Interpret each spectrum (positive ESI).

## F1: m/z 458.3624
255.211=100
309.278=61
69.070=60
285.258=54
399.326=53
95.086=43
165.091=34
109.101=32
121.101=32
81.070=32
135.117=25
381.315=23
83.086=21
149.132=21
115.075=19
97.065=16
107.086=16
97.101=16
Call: Tentative composition C29H48NO3+. Another ion of the same compound would help confirm this. Eluted at 8.3 min.
Peaks: 69.070: C5H9+; 81.070: C6H9+; 83.086: C6H11+; 95.086: C7H11+; 97.065: C6H9O+; 97.101: C7H13+; 107.086: C8H11+; 109.101: C8H13+; 115.075: C6H11O2+; 135.117: C10H15+; 149.132: C11H17+; 165.091: C10H13O2+; 255.211: C19H27+; 285.258: C21H33+ (C8H15NO3 lost); 309.278: C20H37O2+ (C9H11NO lost); 381.315: C27H41O+ (C2H7NO2 lost); 399.326: C27H43O2+ (C2H5NO lost)

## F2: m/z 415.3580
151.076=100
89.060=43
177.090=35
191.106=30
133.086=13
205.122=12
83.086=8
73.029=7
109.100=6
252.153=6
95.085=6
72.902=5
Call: Ion formula C28H47O2+; adduct and structure open. Eluted at 9.3 min.
Structure candidates for C28H46O2 [M+H]+, most likely first: 14% CC(C)=CCCC(C)CCCC(C)CCCC1(C)CCc2cc(O)c(C)c(C)c2O1; 7% CC(C)=CCCC(C)CCCC(C)CCCC1(C)CCc2c(C)c(O)cc(C)c2O1; 79% not listed
Peaks: 73.029: C3H5O2+; 83.086: C6H11+; 95.085: C7H11+; 151.076: C9H11O2+; 177.090: C11H13O2+; 191.106: C12H15O2+; 205.122: C13H17O2+

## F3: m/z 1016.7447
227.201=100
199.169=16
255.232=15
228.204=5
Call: Not annotated. Eluted at 9.2 min.

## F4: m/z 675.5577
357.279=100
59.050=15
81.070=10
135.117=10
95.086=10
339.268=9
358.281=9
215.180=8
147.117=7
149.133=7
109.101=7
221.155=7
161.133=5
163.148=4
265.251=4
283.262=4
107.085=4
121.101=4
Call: Ion formula C42H75O6+; adduct and structure open. Eluted at 9.3 min.
Peaks: 59.050: C3H7O+; 81.070: C6H9+; 95.086: C7H11+; 107.085: C8H11+; 109.101: C8H13+; 135.117: C10H15+; 147.117: C11H15+; 149.133: C11H17+; 161.133: C12H17+; 163.148: C12H19+; 215.180: C16H23+; 221.155: C14H21O2+; 283.262: C18H35O2+; 339.268: C24H35O+; 357.279: C24H37O2+

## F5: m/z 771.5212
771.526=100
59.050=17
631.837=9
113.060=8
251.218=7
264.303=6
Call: No annotation. Eluted at 9.3 min.

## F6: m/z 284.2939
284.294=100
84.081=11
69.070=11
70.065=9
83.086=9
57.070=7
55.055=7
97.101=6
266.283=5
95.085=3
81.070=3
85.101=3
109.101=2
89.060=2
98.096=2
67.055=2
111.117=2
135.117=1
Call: Ion formula C18H38NO+; adduct and structure open. Eluted at 9.0 min.
Peaks: 55.055: C4H7+; 57.070: C4H9+; 67.055: C5H7+; 69.070: C5H9+; 70.065: C4H8N+; 81.070: C6H9+; 83.086: C6H11+; 84.081: C5H10N+; 85.101: C6H13+ (C12H25NO lost); 95.085: C7H11+ (C11H27NO lost); 97.101: C7H13+ (C11H25NO lost); 98.096: C6H12N+ (C12H26O lost); 109.101: C8H13+ (C10H25NO lost); 111.117: C8H15+ (C10H23NO lost); 135.117: C10H15+ (C8H23NO lost); 266.283: C18H36N+ (H2O lost); 284.294: precursor

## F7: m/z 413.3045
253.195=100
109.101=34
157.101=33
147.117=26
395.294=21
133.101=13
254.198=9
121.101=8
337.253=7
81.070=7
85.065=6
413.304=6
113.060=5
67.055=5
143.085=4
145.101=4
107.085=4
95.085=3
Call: C27H41O3+; most likely C27H40O3 as [M+H]+. No structure assigned. Class: Steroids and steroid derivatives. Eluted at 8.5 min.
Peaks: 67.055: C5H7+; 81.070: C6H9+; 85.065: C5H9O+; 109.101: C8H13+; 113.060: C6H9O2+; 133.101: C10H13+; 143.085: C11H11+; 147.117: C11H15+; 157.101: C12H13+; 253.195: C19H25+ (C8H16O3 lost); 337.253: C24H33O+ (C3H8O2 lost); 395.294: C27H39O2+ (H2O lost); 413.304: precursor

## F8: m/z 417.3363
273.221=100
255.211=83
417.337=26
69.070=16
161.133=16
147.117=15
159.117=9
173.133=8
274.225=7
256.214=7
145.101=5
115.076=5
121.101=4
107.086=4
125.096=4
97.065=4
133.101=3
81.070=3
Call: [M+H]+ of Tigogenin (C27H44O3); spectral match. CC1CCC2(OC1)OC1CC3C4CCC5CC(O)CCC5(C)C4CCC3(C)C1C2C. Eluted at 8.3 min.
Peaks: 69.070: C5H9+; 81.070: C6H9+; 97.065: C6H9O+; 115.076: C6H11O2+; 125.096: C8H13O+; 133.101: C10H13+; 145.101: C11H13+; 147.117: C11H15+; 159.117: C12H15+; 161.133: C12H17+; 173.133: C13H17+; 255.211: C19H27+ (C8H18O3 lost); 273.221: C19H29O+ (C8H16O2 lost); 417.337: precursor

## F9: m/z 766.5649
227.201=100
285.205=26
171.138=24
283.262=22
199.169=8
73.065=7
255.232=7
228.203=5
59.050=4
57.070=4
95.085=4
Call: Unknown. Eluted at 9.3 min.

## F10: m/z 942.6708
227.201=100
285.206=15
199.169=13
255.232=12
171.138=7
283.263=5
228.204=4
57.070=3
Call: Unassigned. Eluted at 9.2 min.

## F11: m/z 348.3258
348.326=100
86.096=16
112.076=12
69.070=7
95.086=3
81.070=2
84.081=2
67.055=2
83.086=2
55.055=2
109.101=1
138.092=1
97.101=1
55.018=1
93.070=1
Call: Ion formula C23H42NO+; adduct and structure open. Eluted at 8.8 min.
Peaks: 55.055: C4H7+; 67.055: C5H7+; 69.070: C5H9+; 81.070: C6H9+; 83.086: C6H11+; 84.081: C5H10N+; 86.096: C5H12N+; 95.086: C7H11+; 97.101: C7H13+; 109.101: C8H13+; 112.076: C6H10NO+; 138.092: C8H12NO+; 348.326: precursor

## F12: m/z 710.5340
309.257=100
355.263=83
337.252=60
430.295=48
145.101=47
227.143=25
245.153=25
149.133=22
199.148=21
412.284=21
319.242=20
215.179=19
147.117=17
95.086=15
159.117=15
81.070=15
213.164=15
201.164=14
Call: C44H72NO6+; most likely C44H71NO6 as [M+H]+. No structure assigned. Class: Steroids and steroid derivatives. Eluted at 9.3 min.
Structure candidates for C44H71NO6 [M+H]+, most likely first: 20% CCCCCC=CCC=CCCCCCCCC(=O)OC1CCC2(C)C(CCC3C2CC(=O)C2(C)C(C(C)CCC(=O)NCC(=O)O)CCC32)C1 (in silico); 80% not listed
Peaks: 81.070: C6H9+; 95.086: C7H11+; 145.101: C11H13+; 147.117: C11H15+; 149.133: C11H17+; 159.117: C12H15+; 199.148: C15H19+; 201.164: C15H21+; 213.164: C16H21+; 215.179: C16H23+; 227.143: C16H19O+; 245.153: C16H21O2+; 309.257: C23H33+; 319.242: C24H31+; 337.252: C24H33O+; 355.263: C24H35O2+; 412.284: C26H38NO3+; 430.295: C26H40NO4+

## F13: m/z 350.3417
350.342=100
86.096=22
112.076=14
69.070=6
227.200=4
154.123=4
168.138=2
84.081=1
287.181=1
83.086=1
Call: C23H44NO+; most likely C23H43NO as [M+H]+. No structure assigned. Eluted at 9.0 min.
Peaks: 69.070: C5H9+; 84.081: C5H10N+; 86.096: C5H12N+; 112.076: C6H10NO+; 154.123: C9H16NO+ (C14H28 lost); 168.138: C10H18NO+ (C13H26 lost); 350.342: precursor

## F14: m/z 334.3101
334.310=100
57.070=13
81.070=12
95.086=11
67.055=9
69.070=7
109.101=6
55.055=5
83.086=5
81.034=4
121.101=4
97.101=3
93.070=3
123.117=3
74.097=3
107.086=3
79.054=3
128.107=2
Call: Ion formula C22H40NO+; adduct and structure open. Class: Fatty Acyls. Eluted at 8.3 min.
Peaks: 55.055: C4H7+; 57.070: C4H9+; 67.055: C5H7+; 69.070: C5H9+; 74.097: C4H12N+; 79.054: C6H7+; 81.034: C5H5O+; 81.070: C6H9+; 83.086: C6H11+; 93.070: C7H9+; 95.086: C7H11+; 97.101: C7H13+; 107.086: C8H11+; 109.101: C8H13+; 123.117: C9H15+; 128.107: C7H14NO+; 334.310: precursor

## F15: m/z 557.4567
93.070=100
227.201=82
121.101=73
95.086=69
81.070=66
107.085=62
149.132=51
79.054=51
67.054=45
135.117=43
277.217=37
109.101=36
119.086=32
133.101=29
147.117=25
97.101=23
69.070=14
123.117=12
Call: Ion formula C36H61O4+; adduct and structure open. Class: Fatty Acyls. Eluted at 9.1 min.
Peaks: 67.054: C5H7+; 69.070: C5H9+; 79.054: C6H7+; 81.070: C6H9+; 93.070: C7H9+; 95.086: C7H11+; 97.101: C7H13+; 107.085: C8H11+; 109.101: C8H13+; 119.086: C9H11+; 123.117: C9H15+; 133.101: C10H13+; 135.117: C10H15+; 147.117: C11H15+; 149.132: C11H17+; 227.201: C14H27O2+; 277.217: C18H29O2+

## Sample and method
Organism: Homo sapiens
Acquired on: Q Exactive
Study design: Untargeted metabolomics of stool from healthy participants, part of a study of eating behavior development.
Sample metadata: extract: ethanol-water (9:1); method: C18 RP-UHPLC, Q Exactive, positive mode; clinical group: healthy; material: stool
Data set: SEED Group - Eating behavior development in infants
